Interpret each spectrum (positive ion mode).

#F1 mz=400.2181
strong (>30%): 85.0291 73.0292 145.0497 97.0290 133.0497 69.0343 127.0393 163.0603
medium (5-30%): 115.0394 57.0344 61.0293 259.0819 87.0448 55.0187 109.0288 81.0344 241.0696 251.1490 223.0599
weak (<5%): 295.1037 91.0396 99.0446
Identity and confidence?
Likely formula C16H30O10 ([M+NH4]+, ion C16H34NO10+). Class: Fatty Acyls. Confidence 1.00. CE 27.5.
Structure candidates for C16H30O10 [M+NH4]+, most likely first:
CC(C)CCOC1OC(COC2OCC(O)C(O)C2O)C(O)C(O)C1O (0.10)
CCCCCOC1OC(COC2OCC(O)C(O)C2O)C(O)C(O)C1O (in silico) (0.08)
not listed (0.82)
Annotated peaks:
m/z 55.0187 C3H3O+
m/z 57.0344 C3H5O+
m/z 61.0293 C2H5O2+
m/z 69.0343 C4H5O+
m/z 73.0292 C3H5O2+
m/z 81.0344 C5H5O+
m/z 85.0291 C4H5O2+
m/z 87.0448 C4H7O2+
m/z 91.0396 C3H7O3+
m/z 97.0290 C5H5O2+
m/z 99.0446 C5H7O2+
m/z 109.0288 C6H5O2+
m/z 115.0394 C5H7O3+
m/z 127.0393 C6H7O3+
m/z 133.0497 C5H9O4+
m/z 145.0497 C6H9O4+
m/z 163.0603 C6H11O5+
m/z 251.1490 C11H23O6+

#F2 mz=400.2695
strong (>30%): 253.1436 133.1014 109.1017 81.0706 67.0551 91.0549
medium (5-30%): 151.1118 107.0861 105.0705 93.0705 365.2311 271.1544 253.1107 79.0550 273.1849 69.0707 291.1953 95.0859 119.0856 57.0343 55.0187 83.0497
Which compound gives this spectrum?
Likely formula C21H34O6 ([M+NH4]+, ion C21H38NO6+). Confidence 0.99. CE 27.5.
Annotated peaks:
m/z 55.0187 C3H3O+
m/z 57.0343 C3H5O+
m/z 67.0551 C5H7+
m/z 69.0707 C5H9+
m/z 79.0550 C6H7+
m/z 81.0706 C6H9+
m/z 83.0497 C5H7O+
m/z 91.0549 C7H7+
m/z 93.0705 C7H9+
m/z 95.0859 C7H11+
m/z 105.0705 C8H9+
m/z 107.0861 C8H11+
m/z 109.1017 C8H13+
m/z 119.0856 C9H11+
m/z 133.1014 C10H13+
m/z 151.1118 C10H15O+
m/z 253.1436 C14H21O4+
m/z 271.1544 C14H23O5+
m/z 273.1849 C18H25O2+
m/z 291.1953 C18H27O3+

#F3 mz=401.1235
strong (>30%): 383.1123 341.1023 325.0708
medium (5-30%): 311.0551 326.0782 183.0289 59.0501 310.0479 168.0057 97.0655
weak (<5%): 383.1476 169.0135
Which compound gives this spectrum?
The ion is C21H21O8+. Confidence 1.00. CE 27.5.
Annotated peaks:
m/z 59.0501 C3H7O+
m/z 97.0655 C6H9O+
m/z 169.0135 C7H5O5+
m/z 183.0289 C8H7O5+
m/z 311.0551 C17H11O6+
m/z 325.0708 C18H13O6+
m/z 326.0782 C18H14O6+•
m/z 341.1023 C19H17O6+
m/z 383.1123 C21H19O7+

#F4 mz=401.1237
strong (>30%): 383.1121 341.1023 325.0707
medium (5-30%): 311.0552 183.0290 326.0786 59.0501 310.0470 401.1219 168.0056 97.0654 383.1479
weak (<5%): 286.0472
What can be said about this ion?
The ion is C21H21O8+. Confidence 1.00. CE 27.5.
Annotated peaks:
m/z 59.0501 C3H7O+
m/z 97.0654 C6H9O+
m/z 183.0290 C8H7O5+
m/z 310.0470 C17H10O6+•
m/z 311.0552 C17H11O6+
m/z 325.0707 C18H13O6+
m/z 326.0786 C18H14O6+•
m/z 341.1023 C19H17O6+
m/z 383.1121 C21H19O7+
m/z 401.1219 precursor

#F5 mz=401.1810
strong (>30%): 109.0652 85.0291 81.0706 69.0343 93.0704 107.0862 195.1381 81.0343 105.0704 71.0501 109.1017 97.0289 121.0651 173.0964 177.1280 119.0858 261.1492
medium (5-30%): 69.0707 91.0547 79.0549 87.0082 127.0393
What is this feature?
Likely formula C19H28O9 ([M+H]+, ion C19H29O9+). Confidence 0.94. CE 27.5.
Annotated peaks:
m/z 69.0343 C4H5O+
m/z 69.0707 C5H9+
m/z 71.0501 C4H7O+
m/z 79.0549 C6H7+
m/z 81.0343 C5H5O+
m/z 81.0706 C6H9+
m/z 85.0291 C4H5O2+
m/z 87.0082 C3H3O3+
m/z 91.0547 C7H7+
m/z 93.0704 C7H9+
m/z 97.0289 C5H5O2+
m/z 105.0704 C8H9+
m/z 107.0862 C8H11+
m/z 109.0652 C7H9O+
m/z 109.1017 C8H13+
m/z 119.0858 C9H11+
m/z 121.0651 C8H9O+
m/z 127.0393 C6H7O3+
m/z 173.0964 C12H13O+
m/z 177.1280 C12H17O+
m/z 195.1381 C12H19O2+
m/z 261.1492 C16H21O3+

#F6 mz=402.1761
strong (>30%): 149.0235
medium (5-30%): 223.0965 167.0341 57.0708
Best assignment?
Likely formula C18H24O9 ([M+NH4]+, ion C18H28NO9+). Class: Organooxygen compounds. Confidence 1.00. CE 27.5.
Structure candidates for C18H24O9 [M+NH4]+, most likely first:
CCCCOC(=O)c1ccccc1C(=O)OC1OC(CO)C(O)C(O)C1O (in silico) (0.20)
CCCCC1(O)OC(=O)c2cccc(OC3OC(CO)C(O)C(O)C3O)c21 (0.05)
not listed (0.75)
Annotated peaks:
m/z 57.0708 C4H9+
m/z 149.0235 C8H5O3+
m/z 167.0341 C8H7O4+
m/z 223.0965 C12H15O4+

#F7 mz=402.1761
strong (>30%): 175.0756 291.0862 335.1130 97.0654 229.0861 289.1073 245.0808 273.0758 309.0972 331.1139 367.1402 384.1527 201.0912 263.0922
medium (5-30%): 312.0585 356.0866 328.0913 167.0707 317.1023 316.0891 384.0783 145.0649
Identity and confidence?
Likely formula C18H24O9 ([M+NH4]+, ion C18H28NO9+). Confidence 0.93. CE 27.5.
Structure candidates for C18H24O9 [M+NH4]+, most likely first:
spicatolide G, COCC1=C2C(OC(C)=O)CC3(C)OC2(OC1=O)C(O)C1(C)CCC3(O)O1 (0.12)
not listed (0.88)
Annotated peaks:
m/z 97.0654 C6H9O+
m/z 145.0649 C10H9O+
m/z 167.0707 C9H11O3+
m/z 175.0756 C11H11O2+
m/z 201.0912 C13H13O2+
m/z 273.0758 C15H13O5+
m/z 289.1073 C16H17O5+
m/z 291.0862 C15H15O6+
m/z 309.0972 C15H17O7+
m/z 317.1023 C17H17O6+
m/z 335.1130 C17H19O7+
m/z 367.1402 C18H23O8+

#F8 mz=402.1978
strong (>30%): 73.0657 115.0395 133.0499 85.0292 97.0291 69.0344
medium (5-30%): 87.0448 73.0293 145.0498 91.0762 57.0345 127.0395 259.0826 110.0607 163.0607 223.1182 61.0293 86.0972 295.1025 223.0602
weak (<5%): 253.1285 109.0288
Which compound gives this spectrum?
Likely formula C15H28O11 ([M+NH4]+, ion C15H32NO11+). Confidence 0.99. CE 27.5.
Annotated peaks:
m/z 57.0345 C3H5O+
m/z 61.0293 C2H5O2+
m/z 69.0344 C4H5O+
m/z 73.0293 C3H5O2+
m/z 73.0657 C4H9O+
m/z 85.0292 C4H5O2+
m/z 87.0448 C4H7O2+
m/z 91.0762 C4H11O2+
m/z 97.0291 C5H5O2+
m/z 109.0288 C6H5O2+
m/z 115.0395 C5H7O3+
m/z 127.0395 C6H7O3+
m/z 133.0499 C5H9O4+
m/z 145.0498 C6H9O4+
m/z 163.0607 C6H11O5+
m/z 223.1182 C9H19O6+
m/z 253.1285 C10H21O7+

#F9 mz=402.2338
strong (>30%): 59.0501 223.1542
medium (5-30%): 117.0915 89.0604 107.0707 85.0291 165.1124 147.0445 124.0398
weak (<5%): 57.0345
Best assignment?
Likely formula C16H32O10 ([M+NH4]+, ion C16H36NO10+). Class: Organooxygen compounds. Confidence 0.94. CE 27.5.
Annotated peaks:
m/z 57.0345 C3H5O+
m/z 59.0501 C3H7O+
m/z 85.0291 C4H5O2+
m/z 89.0604 C4H9O2+
m/z 107.0707 C4H11O3+
m/z 117.0915 C6H13O2+
m/z 147.0445 C9H7O2+
m/z 165.1124 C7H17O4+
m/z 223.1542 C10H23O5+

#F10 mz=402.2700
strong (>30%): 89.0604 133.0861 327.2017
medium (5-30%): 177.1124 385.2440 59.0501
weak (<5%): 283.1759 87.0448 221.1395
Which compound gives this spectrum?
Likely formula C17H36O9 ([M+NH4]+, ion C17H40NO9+). Class: Organooxygen compounds. Confidence 0.95. CE 27.5.
Structure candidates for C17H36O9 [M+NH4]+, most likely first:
COCCOCCOCCOCCOCCOCCOCCOCCO (0.23)
OCCOCCOCCOCCCOCCOCCOCCOCCO (in silico) (0.06)
OCCOCCOCCCOCCOCCOCCOCCOCCO (in silico) (0.03)
not listed (0.68)
Annotated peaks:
m/z 59.0501 C3H7O+
m/z 87.0448 C4H7O2+
m/z 89.0604 C4H9O2+
m/z 133.0861 C6H13O3+
m/z 177.1124 C8H17O4+
m/z 221.1395 C10H21O5+
m/z 283.1759 C12H27O7+
m/z 327.2017 C14H31O8+
m/z 385.2440 C17H37O9+

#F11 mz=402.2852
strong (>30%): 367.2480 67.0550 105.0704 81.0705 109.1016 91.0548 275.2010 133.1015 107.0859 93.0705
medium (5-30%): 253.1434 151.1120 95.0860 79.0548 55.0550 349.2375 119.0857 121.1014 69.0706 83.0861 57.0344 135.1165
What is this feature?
Likely formula C21H36O6 ([M+NH4]+, ion C21H40NO6+). Confidence 0.97. CE 27.5.
Annotated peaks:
m/z 55.0550 C4H7+
m/z 57.0344 C3H5O+
m/z 67.0550 C5H7+
m/z 69.0706 C5H9+
m/z 79.0548 C6H7+
m/z 81.0705 C6H9+
m/z 83.0861 C6H11+
m/z 91.0548 C7H7+
m/z 93.0705 C7H9+
m/z 95.0860 C7H11+
m/z 105.0704 C8H9+
m/z 107.0859 C8H11+
m/z 109.1016 C8H13+
m/z 119.0857 C9H11+
m/z 121.1014 C9H13+
m/z 133.1015 C10H13+
m/z 135.1165 C10H15+
m/z 151.1120 C10H15O+
m/z 275.2010 C18H27O2+
m/z 349.2375 C21H33O4+
m/z 367.2480 C21H35O5+

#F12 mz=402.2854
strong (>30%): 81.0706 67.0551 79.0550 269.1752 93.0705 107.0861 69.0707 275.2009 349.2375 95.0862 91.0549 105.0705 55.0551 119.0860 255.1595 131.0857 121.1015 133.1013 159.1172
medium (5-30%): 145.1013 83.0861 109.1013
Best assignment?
Likely formula C21H36O6 ([M+NH4]+, ion C21H40NO6+). Confidence 1.00. CE 27.5.
Annotated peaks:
m/z 55.0551 C4H7+
m/z 67.0551 C5H7+
m/z 69.0707 C5H9+
m/z 79.0550 C6H7+
m/z 81.0706 C6H9+
m/z 83.0861 C6H11+
m/z 91.0549 C7H7+
m/z 93.0705 C7H9+
m/z 95.0862 C7H11+
m/z 105.0705 C8H9+
m/z 107.0861 C8H11+
m/z 109.1013 C8H13+
m/z 119.0860 C9H11+
m/z 121.1015 C9H13+
m/z 131.0857 C10H11+
m/z 133.1013 C10H13+
m/z 145.1013 C11H13+
m/z 159.1172 C12H15+
m/z 255.1595 C14H23O4+
m/z 269.1752 C15H25O4+
m/z 275.2009 C18H27O2+
m/z 349.2375 C21H33O4+

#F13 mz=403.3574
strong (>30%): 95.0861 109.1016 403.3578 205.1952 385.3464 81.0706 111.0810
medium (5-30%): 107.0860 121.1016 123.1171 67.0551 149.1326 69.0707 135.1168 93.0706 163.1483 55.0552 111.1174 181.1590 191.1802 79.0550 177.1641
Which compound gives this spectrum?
The ion is C27H47O2+. Confidence 0.99. CE 27.5.
Annotated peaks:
m/z 55.0552 C4H7+
m/z 67.0551 C5H7+
m/z 69.0707 C5H9+
m/z 79.0550 C6H7+
m/z 81.0706 C6H9+
m/z 93.0706 C7H9+
m/z 95.0861 C7H11+
m/z 107.0860 C8H11+
m/z 109.1016 C8H13+
m/z 111.0810 C7H11O+
m/z 111.1174 C8H15+
m/z 121.1016 C9H13+
m/z 123.1171 C9H15+
m/z 135.1168 C10H15+
m/z 149.1326 C11H17+
m/z 163.1483 C12H19+
m/z 177.1641 C13H21+
m/z 181.1590 C12H21O+
m/z 191.1802 C14H23+
m/z 205.1952 C15H25+
m/z 385.3464 C27H45O+
m/z 403.3578 precursor

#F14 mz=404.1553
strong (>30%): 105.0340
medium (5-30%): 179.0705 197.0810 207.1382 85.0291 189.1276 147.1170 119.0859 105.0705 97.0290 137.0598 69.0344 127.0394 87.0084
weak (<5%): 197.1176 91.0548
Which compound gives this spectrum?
Likely formula C17H22O10 ([M+NH4]+, ion C17H26NO10+). Confidence 0.94. CE 27.5.
Annotated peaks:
m/z 69.0344 C4H5O+
m/z 85.0291 C4H5O2+
m/z 87.0084 C3H3O3+
m/z 91.0548 C7H7+
m/z 97.0290 C5H5O2+
m/z 105.0340 C7H5O+
m/z 105.0705 C8H9+
m/z 119.0859 C9H11+
m/z 127.0394 C6H7O3+
m/z 137.0598 C8H9O2+
m/z 147.1170 C11H15+
m/z 179.0705 C10H11O3+
m/z 189.1276 C13H17O+
m/z 197.0810 C10H13O4+
m/z 197.1176 C11H17O3+
m/z 207.1382 C13H19O2+

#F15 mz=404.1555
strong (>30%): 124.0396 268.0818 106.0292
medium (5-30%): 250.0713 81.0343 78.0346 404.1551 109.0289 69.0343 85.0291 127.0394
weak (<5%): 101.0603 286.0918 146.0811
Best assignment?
The ion is C17H26NO10+. Confidence 0.98. CE 27.5.
Annotated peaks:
m/z 69.0343 C4H5O+
m/z 78.0346 C5H4N+
m/z 81.0343 C5H5O+
m/z 85.0291 C4H5O2+
m/z 101.0603 C5H9O2+
m/z 106.0292 C6H4NO+
m/z 109.0289 C6H5O2+
m/z 124.0396 C6H6NO2+
m/z 127.0394 C6H7O3+
m/z 146.0811 C6H12NO3+
m/z 268.0818 C12H14NO6+
m/z 286.0918 C12H16NO7+
m/z 404.1551 precursor

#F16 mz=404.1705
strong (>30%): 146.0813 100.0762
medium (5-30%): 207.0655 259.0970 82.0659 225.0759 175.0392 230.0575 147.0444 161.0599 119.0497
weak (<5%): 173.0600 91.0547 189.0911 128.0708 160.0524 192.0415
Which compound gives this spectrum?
The ion is C21H26NO7+. Confidence 0.94. CE 27.5.
Annotated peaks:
m/z 82.0659 C5H8N+
m/z 91.0547 C7H7+
m/z 100.0762 C5H10NO+
m/z 119.0497 C8H7O+
m/z 128.0708 C6H10NO2+
m/z 146.0813 C6H12NO3+
m/z 147.0444 C9H7O2+
m/z 161.0599 C10H9O2+
m/z 173.0600 C11H9O2+
m/z 175.0392 C10H7O3+
m/z 189.0911 C12H13O2+
m/z 207.0655 C11H11O4+
m/z 225.0759 C11H13O5+
m/z 259.0970 C15H15O4+

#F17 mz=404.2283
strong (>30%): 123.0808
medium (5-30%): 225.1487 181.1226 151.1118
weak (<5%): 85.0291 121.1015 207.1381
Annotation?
Likely formula C19H30O8 ([M+NH4]+, ion C19H34NO8+). Confidence 0.97. CE 27.5.
Structure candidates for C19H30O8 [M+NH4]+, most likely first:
CC1=CC(=O)CC(C)(C)C1C1OC1C(C)OC1OC(CO)C(O)C(O)C1O (in silico) (0.07)
CC(=O)CCC1=C(C)C(=O)C(OC2OC(CO)C(O)C(O)C2O)CC1(C)C (0.06)
not listed (0.87)
Annotated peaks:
m/z 85.0291 C4H5O2+
m/z 121.1015 C9H13+
m/z 123.0808 C8H11O+
m/z 151.1118 C10H15O+
m/z 181.1226 C11H17O2+
m/z 207.1381 C13H19O2+
m/z 225.1487 C13H21O3+

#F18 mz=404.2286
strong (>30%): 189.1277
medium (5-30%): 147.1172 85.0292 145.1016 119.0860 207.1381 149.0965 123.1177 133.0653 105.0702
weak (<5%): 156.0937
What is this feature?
Likely formula C19H30O8 ([M+NH4]+, ion C19H34NO8+). Class: Prenol lipids. Confidence 0.97. CE 27.5.
Annotated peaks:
m/z 85.0292 C4H5O2+
m/z 105.0702 C8H9+
m/z 119.0860 C9H11+
m/z 123.1177 C9H15+
m/z 133.0653 C9H9O+
m/z 145.1016 C11H13+
m/z 147.1172 C11H15+
m/z 149.0965 C10H13O+
m/z 189.1277 C13H17O+
m/z 207.1381 C13H19O2+

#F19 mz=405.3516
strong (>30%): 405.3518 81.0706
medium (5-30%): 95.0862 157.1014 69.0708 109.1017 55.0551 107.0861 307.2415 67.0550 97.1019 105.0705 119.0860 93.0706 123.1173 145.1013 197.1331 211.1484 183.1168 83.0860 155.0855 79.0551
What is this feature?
The ion is C30H45+. Confidence 0.93. CE 27.5.
Annotated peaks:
m/z 55.0551 C4H7+
m/z 67.0550 C5H7+
m/z 69.0708 C5H9+
m/z 79.0551 C6H7+
m/z 81.0706 C6H9+
m/z 83.0860 C6H11+
m/z 93.0706 C7H9+
m/z 95.0862 C7H11+
m/z 97.1019 C7H13+
m/z 105.0705 C8H9+
m/z 107.0861 C8H11+
m/z 109.1017 C8H13+
m/z 119.0860 C9H11+
m/z 123.1173 C9H15+
m/z 145.1013 C11H13+
m/z 155.0855 C12H11+
m/z 157.1014 C12H13+
m/z 183.1168 C14H15+
m/z 197.1331 C15H17+
m/z 211.1484 C16H19+
m/z 307.2415 C23H31+
m/z 405.3518 precursor

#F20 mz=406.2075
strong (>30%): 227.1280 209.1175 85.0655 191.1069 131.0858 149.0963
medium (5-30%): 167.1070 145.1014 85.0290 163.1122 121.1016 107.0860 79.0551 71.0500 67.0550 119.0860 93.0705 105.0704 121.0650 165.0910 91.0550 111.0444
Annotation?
12:4+3O fatty acyl hexoside, C18H28O9, [M+NH4]+, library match (level 2). SMILES O=C(O)CC1CCC(=O)C1CC=CCCOC1OC(CO)C(O)C(O)C1O Stereochemistry is not determined. CE 27.5.
Annotated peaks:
m/z 67.0550 C5H7+
m/z 71.0500 C4H7O+
m/z 79.0551 C6H7+
m/z 85.0290 C4H5O2+
m/z 85.0655 C5H9O+
m/z 91.0550 C7H7+
m/z 93.0705 C7H9+
m/z 105.0704 C8H9+
m/z 107.0860 C8H11+
m/z 111.0444 C6H7O2+
m/z 119.0860 C9H11+
m/z 121.0650 C8H9O+
m/z 121.1016 C9H13+
m/z 131.0858 C10H11+
m/z 145.1014 C11H13+
m/z 149.0963 C10H13O+
m/z 163.1122 C11H15O+
m/z 165.0910 C10H13O2+
m/z 167.1070 C10H15O2+
m/z 191.1069 C12H15O2+
m/z 209.1175 C12H17O3+
m/z 227.1280 C12H19O4+
